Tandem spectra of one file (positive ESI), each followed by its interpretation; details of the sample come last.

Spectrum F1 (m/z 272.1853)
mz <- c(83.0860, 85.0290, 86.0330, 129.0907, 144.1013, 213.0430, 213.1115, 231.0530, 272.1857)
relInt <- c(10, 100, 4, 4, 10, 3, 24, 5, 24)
ion <- c("C6H11+", "C4H5O2+", NA, "C7H13O2+", "C7H14NO2+", NA, "C11H17O4+", NA, "precursor")
Fragments are those of a acylcarnitine. Mass fits CAR 7:1, C14H25NO4, as [M+H]+. Observed at 3.0 min.

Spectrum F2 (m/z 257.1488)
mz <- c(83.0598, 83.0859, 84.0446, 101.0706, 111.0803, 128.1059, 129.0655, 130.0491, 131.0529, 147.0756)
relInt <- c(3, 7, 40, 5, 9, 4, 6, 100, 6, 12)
ion <- c(NA, "C6H11+", "C4H6NO+", "C4H9N2O+", "C7H11O+", NA, "C5H9N2O2+", "C5H8NO3+", NA, "C5H11N2O3+")
C12H21N2O4+; most likely C12H20N2O4 as [M+H]+. No structure assigned. Likely class: Carboxylic acids and derivatives. Observed at 3.0 min.
Candidates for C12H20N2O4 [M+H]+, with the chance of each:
N(2)-[(2E)-3-methylhex-2-enoyl]-glutamine, CCCC(C)=CC(=O)NC(CCC(N)=O)C(=O)O: 0.17
5-amino-2-(hept-2-enoylamino)-5-oxopentanoic acid, CCCCC=CC(=O)NC(CCC(N)=O)C(=O)O (in silico): 0.06
something else: 0.77

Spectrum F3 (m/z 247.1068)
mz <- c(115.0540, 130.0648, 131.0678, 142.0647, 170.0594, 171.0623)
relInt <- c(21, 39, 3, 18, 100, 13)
ion <- c("C9H7+", "C9H8N+", NA, "C10H8N+", "C11H8NO+", NA)
The ion is C13H15N2O3+. Observed at 3.3 min.

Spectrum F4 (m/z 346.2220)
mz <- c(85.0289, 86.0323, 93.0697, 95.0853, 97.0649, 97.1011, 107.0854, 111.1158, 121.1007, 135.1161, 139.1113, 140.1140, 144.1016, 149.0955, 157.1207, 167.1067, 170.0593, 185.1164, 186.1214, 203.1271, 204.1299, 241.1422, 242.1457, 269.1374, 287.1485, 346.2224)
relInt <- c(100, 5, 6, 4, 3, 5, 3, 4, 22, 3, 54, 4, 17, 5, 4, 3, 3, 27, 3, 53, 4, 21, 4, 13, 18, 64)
ion <- c("C4H5O2+", NA, "C7H9+", NA, NA, "C7H13+", NA, "C8H15+", "C9H13+", NA, "C9H15O+", NA, "C7H14NO2+", "C10H13O+", NA, NA, NA, "C10H17O3+", NA, "C10H19O4+", NA, "C13H21O4+", NA, "C14H21O5+", "C14H23O6+", "precursor")
CAR 10:1;O2, C17H31NO6, [M+H]+; acylcarnitine by its class-specific fragments. Observed at 3.4 min.

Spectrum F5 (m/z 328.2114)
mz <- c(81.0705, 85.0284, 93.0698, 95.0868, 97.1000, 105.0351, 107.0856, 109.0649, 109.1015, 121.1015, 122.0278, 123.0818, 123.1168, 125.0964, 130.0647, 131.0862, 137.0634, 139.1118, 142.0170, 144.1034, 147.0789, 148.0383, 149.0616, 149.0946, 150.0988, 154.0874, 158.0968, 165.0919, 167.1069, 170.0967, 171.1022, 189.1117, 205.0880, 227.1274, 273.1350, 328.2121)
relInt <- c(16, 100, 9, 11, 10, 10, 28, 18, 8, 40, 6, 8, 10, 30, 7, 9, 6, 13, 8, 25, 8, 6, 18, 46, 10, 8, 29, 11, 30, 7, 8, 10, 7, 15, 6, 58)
ion <- c("C6H9+", "C4H5O2+", "C7H9+", NA, "C7H13+", NA, "C8H11+", "C7H9O+", "C8H13+", "C9H13+", NA, NA, "C9H15+", "C8H13O+", "C9H8N+", "C10H11+", NA, "C9H15O+", NA, NA, NA, "C8H6NO2+", NA, NA, NA, NA, "C11H12N+", NA, "C10H15O2+", "C12H12N+", "C9H15O3+", "C9H17O4+", NA, "C12H19O4+", NA, "precursor")
The ion is C17H30NO5+. Likely class: Fatty Acyls. Observed at 3.0 min.

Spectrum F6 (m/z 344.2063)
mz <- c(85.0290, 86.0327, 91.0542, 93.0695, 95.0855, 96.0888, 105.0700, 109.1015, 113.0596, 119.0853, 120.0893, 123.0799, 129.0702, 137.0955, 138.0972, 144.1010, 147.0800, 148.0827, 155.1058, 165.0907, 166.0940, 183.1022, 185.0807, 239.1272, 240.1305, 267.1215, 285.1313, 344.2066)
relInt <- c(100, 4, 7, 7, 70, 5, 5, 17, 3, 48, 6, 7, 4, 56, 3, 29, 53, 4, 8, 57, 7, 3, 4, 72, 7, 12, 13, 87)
ion <- c("C4H5O2+", NA, "C7H7+", "C7H9+", "C7H11+", NA, "C8H9+", "C8H13+", NA, "C9H11+", NA, "C8H11O+", "C10H9+", "C9H13O+", NA, "C7H14NO2+", "C10H11O+", NA, "C9H15O2+", "C10H13O2+", NA, NA, "C9H13O4+", "C13H19O4+", NA, "C14H19O5+", "C14H21O6+", "precursor")
Fragments are those of a acylcarnitine. Mass fits CAR 10:2;O2, C17H29NO6, as [M+H]+. Only the carbons, unsaturation and extra oxygens of the chain are known. Observed at 3.3 min.

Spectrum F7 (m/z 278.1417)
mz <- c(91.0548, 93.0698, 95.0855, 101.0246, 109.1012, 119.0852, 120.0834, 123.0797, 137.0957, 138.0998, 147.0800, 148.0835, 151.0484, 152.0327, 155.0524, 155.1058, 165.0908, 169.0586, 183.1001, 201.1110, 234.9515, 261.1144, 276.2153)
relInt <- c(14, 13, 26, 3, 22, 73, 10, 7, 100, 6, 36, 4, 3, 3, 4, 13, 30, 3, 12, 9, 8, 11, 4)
ion <- c("C7H7+", "C7H9+", "C7H11+", NA, "C8H13+", "C9H11+", NA, "C8H11O+", "C9H13O+", NA, "C10H11O+", NA, NA, NA, NA, "C9H15O2+", "C10H13O2+", NA, "C10H15O3+", "C10H17O4+", NA, "C12H21O4S+", NA)
C12H24NO4S+; most likely C12H20O4S as [M+NH4]+. No structure assigned. Observed at 3.0 min.

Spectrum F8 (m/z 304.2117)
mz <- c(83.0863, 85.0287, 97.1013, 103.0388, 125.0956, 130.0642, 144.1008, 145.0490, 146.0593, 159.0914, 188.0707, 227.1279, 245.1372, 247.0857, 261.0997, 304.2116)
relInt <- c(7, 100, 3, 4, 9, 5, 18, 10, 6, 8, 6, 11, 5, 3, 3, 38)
ion <- c("C6H11+", "C4H5O2+", NA, "C4H7O3+", "C8H13O+", "C9H8N+", "C7H14NO2+", "C6H9O4+", "C9H8NO+", NA, NA, "C12H19O4+", "C12H21O5+", NA, NA, "precursor")
Level 3: CAR 8:0;O | C15H29NO5 | [M+H]+. Observed at 3.2 min.

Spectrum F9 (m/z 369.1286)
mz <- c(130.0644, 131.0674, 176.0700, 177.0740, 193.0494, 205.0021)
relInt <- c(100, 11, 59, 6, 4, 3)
ion <- c("C9H8N+", NA, "C10H10NO2+", NA, NA, NA)
C16H21N2O8+; most likely C16H17NO8 as [M+NH4]+. No structure assigned. Observed at 2.7 min.
Candidates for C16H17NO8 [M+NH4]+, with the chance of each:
O=C(O)Cc1cn(C2OC(C(=O)O)C(O)C(O)C2O)c2ccccc12 (in silico): 0.13
Indolylacetylglucuronide, O=C(Cc1c[nH]c2ccccc12)OC1OC(C(=O)O)C(O)C(O)C1O: 0.05
something else: 0.82

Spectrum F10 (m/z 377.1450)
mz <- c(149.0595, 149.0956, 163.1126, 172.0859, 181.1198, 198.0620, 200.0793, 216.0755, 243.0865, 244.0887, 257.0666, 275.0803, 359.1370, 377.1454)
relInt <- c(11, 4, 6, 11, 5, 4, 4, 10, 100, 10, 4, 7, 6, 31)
ion <- c(NA, NA, NA, "C10H10N3+", NA, NA, NA, NA, NA, NA, NA, NA, NA, "precursor")
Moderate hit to Riboflavin, Cc1cc2nc3c(=O)[nH]c(=O)nc-3n(CC(O)C(O)C(O)CO)c2cc1C; C17H20N4O6 as [M+H]+. The formula is firmer than the structure. Class: Organoheterocyclic compounds > Pteridines and derivatives. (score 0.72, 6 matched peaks). Observed at 2.8 min.

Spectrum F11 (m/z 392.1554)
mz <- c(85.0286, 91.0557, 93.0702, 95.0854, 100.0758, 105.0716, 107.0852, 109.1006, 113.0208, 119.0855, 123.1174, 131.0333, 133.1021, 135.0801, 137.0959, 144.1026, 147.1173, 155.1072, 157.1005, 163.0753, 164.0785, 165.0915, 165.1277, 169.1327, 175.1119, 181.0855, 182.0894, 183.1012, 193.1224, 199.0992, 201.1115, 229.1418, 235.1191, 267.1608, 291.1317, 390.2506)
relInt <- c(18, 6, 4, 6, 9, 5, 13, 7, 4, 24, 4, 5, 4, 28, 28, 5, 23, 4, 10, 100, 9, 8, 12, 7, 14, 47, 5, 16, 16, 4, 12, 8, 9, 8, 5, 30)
ion <- c("C4H5O2+", NA, "C7H9+", "C7H11+", NA, NA, "C8H11+", "C8H13+", NA, "C9H11+", "C9H15+", "C5H7O4+", NA, "C9H11O+", "C9H13O+", NA, "C11H15+", NA, "C12H13+", "C10H11O2+", NA, "C10H13O2+", "C11H17O+", NA, "C12H15O+", "C10H13O3+", NA, "C10H15O3+", "C12H17O2+", NA, "C10H17O4+", "C12H21O4+", NA, NA, NA, NA)
C16H26NO10+; most likely C16H22O10 as [M+NH4]+. No structure assigned. Observed at 3.2 min.

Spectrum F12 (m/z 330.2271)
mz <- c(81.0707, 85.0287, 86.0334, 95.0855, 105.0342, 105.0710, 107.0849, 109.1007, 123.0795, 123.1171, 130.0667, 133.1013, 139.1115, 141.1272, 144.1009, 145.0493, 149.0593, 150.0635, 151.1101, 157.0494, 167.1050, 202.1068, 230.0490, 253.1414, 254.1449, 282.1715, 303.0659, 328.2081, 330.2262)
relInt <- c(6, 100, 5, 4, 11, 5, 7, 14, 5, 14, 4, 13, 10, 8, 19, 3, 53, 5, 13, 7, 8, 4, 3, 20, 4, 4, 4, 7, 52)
ion <- c("C6H9+", "C4H5O2+", NA, NA, "C7H5O+", NA, "C8H11+", "C8H13+", "C8H11O+", "C9H15+", NA, "C10H13+", "C9H15O+", "C9H17O+", "C7H14NO2+", NA, "C9H9O2+", NA, NA, "C7H9O4+", NA, NA, NA, "C14H21O4+", NA, NA, NA, NA, "precursor")
Fragments are those of a acylcarnitine. Mass fits CAR 10:1;O, C17H31NO5, as [M+H]+. The places of the oxygens and of any double bond are not determined. Observed at 3.3 min.

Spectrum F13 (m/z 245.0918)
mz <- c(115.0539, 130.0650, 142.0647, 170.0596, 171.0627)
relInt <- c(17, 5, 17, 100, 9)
ion <- c("C9H7+", "C9H8N+", "C10H8N+", "C11H8NO+", NA)
C13H13N2O3+; most likely C13H12N2O3 as [M+H]+. No structure assigned. Likely class: Carboxylic acids and derivatives. Observed at 3.3 min.
Candidates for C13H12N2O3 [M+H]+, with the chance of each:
Indolyl-3-acryloylglycine, O=C(O)CNC(=O)C=Cc1c[nH]c2ccccc12: 0.30
2-[3-(1H-indol-2-yl)prop-2-enoylamino]acetic acid, O=C(O)CNC(=O)C=Cc1cc2ccccc2[nH]1: 0.18
something else: 0.52

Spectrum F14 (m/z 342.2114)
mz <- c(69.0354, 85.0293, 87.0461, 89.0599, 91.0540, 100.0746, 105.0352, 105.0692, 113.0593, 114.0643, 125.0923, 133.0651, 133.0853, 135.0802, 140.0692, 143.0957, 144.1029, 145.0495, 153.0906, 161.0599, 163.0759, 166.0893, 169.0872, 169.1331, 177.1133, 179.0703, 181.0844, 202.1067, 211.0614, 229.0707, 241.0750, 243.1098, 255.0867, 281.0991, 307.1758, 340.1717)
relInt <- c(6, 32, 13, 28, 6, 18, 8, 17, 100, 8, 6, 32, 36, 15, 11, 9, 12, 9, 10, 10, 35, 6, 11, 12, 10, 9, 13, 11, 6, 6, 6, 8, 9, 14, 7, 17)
ion <- c(NA, "C4H5O2+", NA, "C4H9O2+", "C7H7+", NA, NA, "C8H9+", "C6H9O2+", NA, NA, "C9H9O+", "C6H13O3+", "C9H11O+", NA, NA, NA, "C6H9O4+", "C9H13O2+", "C10H9O2+", "C10H11O2+", NA, "C12H11N+•", NA, NA, "C10H11O3+", "C10H13O3+", NA, NA, NA, NA, NA, NA, NA, "C14H27O7+", NA)
C14H32NO8+; most likely C14H28O8 as [M+NH4]+. No structure assigned. Observed at 2.9 min.

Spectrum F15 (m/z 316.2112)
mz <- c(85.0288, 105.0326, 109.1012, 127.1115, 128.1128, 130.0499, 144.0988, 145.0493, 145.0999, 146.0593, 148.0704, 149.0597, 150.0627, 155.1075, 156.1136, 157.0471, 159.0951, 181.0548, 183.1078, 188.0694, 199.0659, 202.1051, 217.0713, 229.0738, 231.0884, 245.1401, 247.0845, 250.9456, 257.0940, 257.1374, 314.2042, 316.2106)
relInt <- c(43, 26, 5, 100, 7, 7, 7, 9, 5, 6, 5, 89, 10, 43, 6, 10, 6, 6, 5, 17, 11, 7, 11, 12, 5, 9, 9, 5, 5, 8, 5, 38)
ion <- c("C4H5O2+", "C7H5O+", "C8H13+", "C8H15O+", NA, "C5H8NO3+", NA, "C6H9O4+", "C11H13+", "C9H8NO+", NA, "C9H9O2+", NA, "C9H15O2+", NA, NA, NA, NA, NA, NA, NA, NA, NA, NA, NA, NA, NA, NA, NA, "C13H21O5+", NA, NA)
The ion is C16H30NO5+. Likely class: Fatty Acyls. Observed at 3.1 min.

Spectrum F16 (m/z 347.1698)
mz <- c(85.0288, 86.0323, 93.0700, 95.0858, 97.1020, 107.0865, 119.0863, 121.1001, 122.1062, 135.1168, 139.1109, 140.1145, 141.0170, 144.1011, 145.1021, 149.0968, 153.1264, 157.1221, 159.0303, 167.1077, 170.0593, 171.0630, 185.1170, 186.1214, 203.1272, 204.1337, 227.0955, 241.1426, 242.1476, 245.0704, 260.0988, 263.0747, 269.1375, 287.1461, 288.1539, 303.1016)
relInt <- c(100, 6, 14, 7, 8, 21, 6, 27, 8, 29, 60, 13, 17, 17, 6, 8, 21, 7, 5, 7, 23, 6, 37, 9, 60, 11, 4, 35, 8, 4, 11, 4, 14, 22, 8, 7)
ion <- c("C4H5O2+", NA, "C7H9+", "C7H11+", "C7H13+", "C8H11+", "C9H11+", "C9H13+", NA, "C10H15+", "C9H15O+", NA, "C6H5O4+", NA, NA, "C10H13O+", "C10H17O+", "C9H17O2+", NA, NA, NA, NA, "C10H17O3+", NA, "C10H19O4+", NA, NA, "C13H21O4+", NA, NA, NA, "C10H15O8+", "C14H21O5+", NA, NA, NA)
The ion is C16H27O8+. Observed at 3.4 min.

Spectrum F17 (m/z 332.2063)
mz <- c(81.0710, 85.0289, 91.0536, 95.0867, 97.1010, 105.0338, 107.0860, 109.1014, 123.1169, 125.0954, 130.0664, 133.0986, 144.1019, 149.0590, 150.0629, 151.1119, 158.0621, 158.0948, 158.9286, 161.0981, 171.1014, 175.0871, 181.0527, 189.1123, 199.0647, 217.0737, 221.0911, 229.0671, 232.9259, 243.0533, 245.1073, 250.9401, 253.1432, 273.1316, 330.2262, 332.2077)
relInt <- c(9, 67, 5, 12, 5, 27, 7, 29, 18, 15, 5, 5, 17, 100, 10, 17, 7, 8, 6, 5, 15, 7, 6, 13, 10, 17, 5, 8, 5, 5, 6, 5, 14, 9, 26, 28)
ion <- c(NA, "C4H5O2+", "C7H7+", NA, "C7H13+", "C7H5O+", "C8H11+", "C8H13+", "C9H15+", "C8H13O+", NA, NA, "C7H14NO2+", "C9H9O2+", NA, "C10H15O+", NA, NA, NA, NA, "C9H15O3+", NA, NA, "C9H17O4+", NA, NA, NA, NA, NA, NA, NA, NA, "C14H21O4+", "C13H21O6+", NA, "precursor")
Lipid: CAR 9:1;O2 (C16H29NO6, [M+H]+). Observed at 3.1 min.

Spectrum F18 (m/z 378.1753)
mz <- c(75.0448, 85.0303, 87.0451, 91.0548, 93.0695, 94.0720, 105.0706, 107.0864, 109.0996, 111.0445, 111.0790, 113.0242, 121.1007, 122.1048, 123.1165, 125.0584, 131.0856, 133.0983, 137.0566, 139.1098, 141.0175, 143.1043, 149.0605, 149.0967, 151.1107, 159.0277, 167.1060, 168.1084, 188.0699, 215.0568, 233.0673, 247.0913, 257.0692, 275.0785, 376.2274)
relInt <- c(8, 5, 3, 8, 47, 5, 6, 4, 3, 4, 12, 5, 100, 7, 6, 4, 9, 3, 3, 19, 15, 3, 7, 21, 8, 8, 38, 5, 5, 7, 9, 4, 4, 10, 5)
ion <- c("C3H7O2+", NA, NA, "C7H7+", "C7H9+", NA, "C8H9+", "C8H11+", NA, NA, NA, "C5H5O3+", "C9H13+", NA, "C9H15+", NA, "C10H11+", NA, NA, NA, "C6H5O4+", NA, "C9H9O2+", "C10H13O+", "C10H15O+", "C6H7O5+", "C10H15O2+", NA, "C11H10NO2+", NA, NA, NA, NA, NA, NA)
C16H28NO9+; most likely C16H24O9 as [M+NH4]+. No structure assigned. Observed at 3.1 min.

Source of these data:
Organism or sample type: Homo sapiens
Mass spectrometer: impact
Material: Urine
Clinical group: non-type 1 diabetes
Method: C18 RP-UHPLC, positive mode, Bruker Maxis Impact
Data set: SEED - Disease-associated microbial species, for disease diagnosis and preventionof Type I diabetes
